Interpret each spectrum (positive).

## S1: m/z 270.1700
270.169 15 precursor
252.159 3
248.901 4
180.138 5 C11H18NO+ (loss of C3H6O3)
166.123 4
166.086 4
155.126 9
154.123 100 C9H16NO+
135.081 3
117.055 8 C5H9O3+
99.044 11 C5H7O2+
97.065 4 C6H9O+
91.889 4
71.049 3
Which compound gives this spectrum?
Likely formula C14H23NO4 ([M+H]+, ion C14H24NO4+). (p = 0.73). RT 164 s.

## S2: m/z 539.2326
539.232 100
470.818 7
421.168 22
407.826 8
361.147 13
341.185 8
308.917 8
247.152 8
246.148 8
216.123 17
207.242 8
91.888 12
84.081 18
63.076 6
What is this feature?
Not annotated. RT 123 s.

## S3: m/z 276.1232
276.123 26 precursor
259.116 15
258.113 100 C15H16NO3+ (loss of H2O)
223.133 8
213.092 10 C14H13O2+ (loss of CH5NO2)
187.076 15 C12H11O2+ (loss of C3H7NO2)
155.107 5 C9H15O2+
142.078 6
136.076 5 C8H10NO+
135.044 10 C8H7O2+
120.081 6 C8H10N+
115.075 6 C6H11O2+
99.044 8 C5H7O2+
97.065 8 C6H9O+
Best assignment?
Likely formula C15H17NO4 ([M+H]+, ion C15H18NO4+). (p = 0.84). RT 154 s.

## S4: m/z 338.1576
338.158 100 precursor
320.147 1 C15H23NNaO5+ (loss of H2O)
302.137 1
278.136 1 C13H21NNaO4+ (loss of C2H4O2)
249.129 1
248.126 11 C12H19NNaO3+ (loss of C3H6O3)
234.086 1
232.071 1
214.108 1 C10H16NO4+
196.097 3 C10H14NO3+
194.118 1 C11H16NO2+
185.043 1 C6H10NaO5+
124.076 1 C7H10NO+
102.091 1 C5H12NO+
Which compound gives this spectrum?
Likely formula C15H25NO6 ([M+Na]+, ion C15H25NNaO6+). (p = 0.92). RT 162 s.

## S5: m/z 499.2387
243.123 4 C12H19O5+
185.081 8 C9H13O4+
161.081 13 C7H13O4+
144.074 7
143.070 100 C7H11O3+
119.070 3
111.044 5 C6H7O2+
102.063 4
101.060 25 C5H9O2+
97.028 6 C5H5O2+
87.044 5 C4H7O2+
85.028 26 C4H5O2+
81.034 4 C5H5O+
59.050 7 C3H7O+
Which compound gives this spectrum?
The ion is C21H39O13+. (p = 0.94). RT 120 s.

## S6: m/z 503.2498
503.250 52 precursor
355.118 9 C20H19O6+
345.133 7 C19H21O6+
328.126 5
327.123 22 C19H19O5+
285.112 15 C17H17O4+
219.065 5 C12H11O4+
137.060 22 C8H9O2+
131.129 45 C5H15N4+
115.106 5
114.103 100 C5H12N3+
97.076 15 C5H9N2+
72.081 68 C4H10N+
60.056 13
What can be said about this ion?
Likely formula C25H34N4O7 ([M+H]+, ion C25H35N4O7+). (p = 0.95). RT 173 s.

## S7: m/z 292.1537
292.153 100 precursor
274.144 7 C16H20NO3+ (loss of H2O)
203.074 4
191.071 19 C11H11O3+
189.055 5 C11H9O3+
163.075 4 C10H11O2+
153.091 7 C9H13O2+
149.060 6 C9H9O2+
124.048 6
123.044 62 C7H7O2+
122.027 5
103.095 3
102.091 51 C5H12NO+
84.081 19 C5H10N+
Identity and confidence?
The ion is C16H22NO4+. (p = 0.99). RT 165 s.

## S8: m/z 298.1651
298.165 26 precursor
281.158 5
280.154 30 C15H22NO4+ (loss of H2O)
263.147 20
262.144 100 C15H20NO3+ (loss of 2 H2O)
251.148 3
250.144 20 C14H20NO3+ (loss of CH4O2)
234.149 2
167.126 8
166.123 69 C10H16NO+
154.123 16 C9H16NO+
137.097 3
109.029 5 C6H5O2+
97.028 6 C5H5O2+
What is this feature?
The ion is C15H24NO5+. (p = 0.95). RT 162 s.

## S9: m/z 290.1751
290.175 100 precursor
273.148 10 C17H21O3+ (loss of NH3)
272.165 14 C17H22NO2+ (loss of H2O)
261.148 7 C16H21O3+ (loss of CH3N)
255.138 4 C17H19O2+ (loss of H2O + NH3)
229.122 3 C15H17O2+ (loss of C2H7NO)
209.154 7 C13H21O2+ (loss of C4H3NO)
205.086 3 C12H13O3+ (loss of C5H11N)
189.091 10 C12H13O2+
169.086 4 C9H13O3+
151.076 3 C9H11O2+
127.076 3 C7H11O2+
96.081 6 C6H10N+
82.065 12 C5H8N+
Best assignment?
The ion is C17H24NO3+. (p = 1.00). RT 158 s.

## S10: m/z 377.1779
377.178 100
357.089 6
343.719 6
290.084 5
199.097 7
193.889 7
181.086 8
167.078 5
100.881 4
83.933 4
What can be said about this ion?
Not annotated. RT 102 s.

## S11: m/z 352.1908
352.191 100 precursor
334.180 3 C22H24NO2+ (loss of H2O)
261.131 1
260.128 6 C15H18NO3+ (loss of C7H8)
215.107 5 C14H15O2+
192.066 2
191.071 1
172.112 1
164.070 1
123.044 3 C7H7O2+
120.081 1
100.076 3 C5H10NO+
92.058 3
91.054 57 C7H7+
What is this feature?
The ion is C22H26NO3+. Likely class: Piperidines. (p = 1.00). RT 173 s.

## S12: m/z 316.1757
316.176 14 precursor
298.165 7 C15H24NO5+ (loss of H2O)
280.155 12 C15H22NO4+ (loss of 2 H2O)
262.144 12 C15H20NO3+ (loss of 3 H2O)
250.144 11 C14H20NO3+ (loss of CH6O3)
221.137 5
220.133 35 C13H18NO2+ (loss of C2H8O4)
197.137 11
196.134 100 C11H18NO2+
167.126 5
166.123 49 C10H16NO+
155.126 5
154.123 58 C9H16NO+
97.029 5 C5H5O2+
Annotation?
Likely formula C15H25NO6 ([M+H]+, ion C15H26NO6+). (p = 0.86). RT 153 s.
